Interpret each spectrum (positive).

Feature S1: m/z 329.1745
143.086 [0.32](C11H11+) 155.086 [0.47](C12H11+) 161.097 [0.33] 167.085 [0.33] 169.102 [0.32](C13H13+) 181.101 [0.86](C14H13+) 182.108 [0.59] 183.117 [0.63](C14H15+) 193.100 [0.43] 196.122 [0.33] 206.108 [0.35](C16H14+•) 207.118 [0.51](C16H15+) 208.123 [0.73] 209.132 [0.45](C16H17+) 211.112 [1.00](C15H15O+) 219.116 [0.33] 223.110 [0.33] 232.125 [0.35](C18H16+•) 234.141 [0.50](C18H18+•) 247.148 [0.34](C19H19+ (CH6O4 lost)) 265.160 [0.58](C19H21O+ (CH2O2 + H2O lost)) 270.164 [0.37].
What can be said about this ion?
Ion formula C20H25O4+; adduct and structure open. (p = 0.98). Eluted at 2.0 min.

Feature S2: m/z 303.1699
93.065 [0.08] 95.075 [0.08] 96.080 [0.19](C6H10N+) 100.041 [0.08] 102.060 [0.08] 106.067 [0.10] 110.099 [0.11] 119.061 [0.09](C7H7N2+) 120.080 [0.28](C8H10N+) 121.088 [0.15](C8H11N+•) 122.094 [0.11] 124.077 [0.62](C7H10NO+) 125.053 [0.08] 138.092 [0.36](C8H12NO+) 139.095 [0.09] 162.087 [0.09] 180.102 [1.00](C10H14NO2+) 181.107 [0.33] 183.119 [0.08] 185.124 [0.08] 199.152 [0.07] 210.107 [0.09].
What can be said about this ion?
C17H23N2O3+; most likely C17H22N2O3 as [M+H]+. No structure assigned. (p = 0.90). Eluted at 2.0 min.

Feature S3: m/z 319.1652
106.065 [0.13](C7H8N+) 107.076 [0.04] 108.080 [0.05](C7H10N+) 120.081 [0.08](C8H10N+) 124.076 [0.08](C7H10NO+) 131.083 [0.04] 132.081 [0.07](C9H10N+) 133.092 [0.04] 134.059 [0.29](C8H8NO+) 135.068 [0.11](C8H9NO+•) 136.077 [0.07](C8H10NO+) 148.076 [1.00](C9H10NO+) 149.081 [0.08] 166.086 [0.51](C9H12NO2+) 167.089 [0.07] 169.100 [0.05] 176.071 [0.22](C10H10NO2+) 177.075 [0.08] 194.082 [0.45](C10H12NO3+) 195.085 [0.08] 196.087 [0.04] 273.162 [0.04].
Best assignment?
C17H23N2O4+; most likely C17H22N2O4 as [M+H]+. No structure assigned. (p = 0.86). Eluted at 2.2 min.

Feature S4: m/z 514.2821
126.022 [1.00](C2H8NO3S+) 133.101 [0.11](C10H13+) 145.100 [0.13](C11H13+) 147.117 [0.13](C11H15+) 159.117 [0.11](C12H15+) 161.134 [0.12] 175.110 [0.13] 199.147 [0.17] 208.064 [0.54](C7H14NO4S+) 211.147 [0.14] 213.165 [0.15](C16H21+) 225.164 [0.22](C17H21+) 227.144 [0.15](C16H19O+) 229.159 [0.23](C16H21O+) 243.175 [0.29](C17H23O+) 335.236 [0.30](C24H31O+) 337.251 [0.11] 353.246 [0.59](C24H33O2+) 354.248 [0.14] 369.240 [0.13] 460.250 [0.12] 478.258 [0.29].
What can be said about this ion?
Level 3: related to the [M+H]+ ion of a known compound, CC(CCC(=O)NCCS(=O)(=O)O)C1CCC2C3C=CC4CC(=O)CCC4(C)C3CC(O)C12C, with +H2O (+18.0106 Da). That gives C26H44NO7S+. Reads as water added: a hydrated form, or a less dehydrated ion of the same compound. The link is tentative. Eluted at 2.2 min.

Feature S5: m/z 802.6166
135.116 [0.02] 161.131 [0.04] 175.148 [0.02] 181.121 [0.03] 184.076 [0.03] 215.180 [0.03] 217.192 [0.03] 221.154 [0.02] 243.216 [0.03] 321.257 [0.04] 339.267 [0.06](C24H35O+) 355.264 [0.03] 357.278 [1.00](C24H37O2+) 358.279 [0.33] 359.285 [0.05] 373.271 [0.03] 375.289 [0.09](C24H39O3+) 410.326 [0.16](C24H44NO4+) 411.258 [0.03] 411.330 [0.04] 413.268 [0.03] 415.280 [0.09].
Best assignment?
Ion formula C48H84NO8+; adduct and structure open. This ion alone may not settle the call. (p = 0.92). Eluted at 3.2 min.

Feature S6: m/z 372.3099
63.028 [0.09] 85.028 [1.00](C4H5O2+) 86.030 [0.09] 95.088 [0.09] 96.093 [0.11] 133.104 [0.15] 144.104 [0.15] 153.127 [0.07](C10H17O+) 159.119 [0.11] 160.130 [0.09] 163.112 [0.08](C11H15O+) 189.164 [0.10](C14H21+) 199.147 [0.08] 207.067 [0.08] 211.145 [0.08] 211.203 [0.24] 222.005 [0.08] 241.078 [0.08] 247.171 [0.11] 281.133 [0.07] 313.237 [0.16](C18H33O4+ (C3H9N lost)) 372.311 [0.31](C21H42NO4+ precursor).
Best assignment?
Ion formula C21H42NO4+; adduct and structure open. (p = 0.97). Eluted at 3.4 min.

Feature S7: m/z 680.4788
135.118 [0.10](C10H15+) 184.074 [1.00](C5H15NO4P+) 257.223 [0.10] 286.292 [0.12] 295.140 [0.10] 331.189 [0.09] 383.137 [0.10] 439.204 [0.19](C26H32O4P+) 495.266 [0.76](C30H40O4P+) 496.263 [0.25](C29H39NO4P+) 498.281 [0.12] 551.323 [0.80] 552.338 [0.21](C34H49O4P+•) 553.326 [0.14] 607.394 [0.74](C38H56O4P+ (C4H11N lost)) 607.628 [0.10] 608.395 [0.36] 663.450 [0.26] 664.457 [0.16] 664.583 [0.09] 665.446 [0.12] 667.414 [0.11].
Identity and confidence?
Ion formula C42H67NO4P+; adduct and structure open. (p = 0.91). Eluted at 6.9 min.

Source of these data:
Source: Mus musculus
Mass spectrometer: impact
This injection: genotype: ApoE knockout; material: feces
Title: ApoE-Knockout Mice Hypoxia Antibiotics
